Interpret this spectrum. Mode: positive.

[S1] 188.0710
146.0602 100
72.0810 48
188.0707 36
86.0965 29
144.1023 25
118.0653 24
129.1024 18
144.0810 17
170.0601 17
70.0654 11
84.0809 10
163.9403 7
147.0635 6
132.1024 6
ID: Fragment formulas: 146.0602 C9H8NO+, 118.0653 C8H8N+. The ion is C11H10NO2+. Confidence 0.96. Eluted at 1.8 min.

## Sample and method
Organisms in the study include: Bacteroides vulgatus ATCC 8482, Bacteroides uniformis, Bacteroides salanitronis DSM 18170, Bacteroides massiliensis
Acquired on: Q Exactive
Preparation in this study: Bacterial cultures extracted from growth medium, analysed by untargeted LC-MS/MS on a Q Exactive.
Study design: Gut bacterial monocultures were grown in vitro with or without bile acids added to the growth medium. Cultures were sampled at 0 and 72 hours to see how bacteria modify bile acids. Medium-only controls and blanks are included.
Time: 0 h
Material: bacterial culture
Strain: G010509575 | Faecalibacterium Prausnitzii ATCC 27768
Treatment: bile acids added
Title: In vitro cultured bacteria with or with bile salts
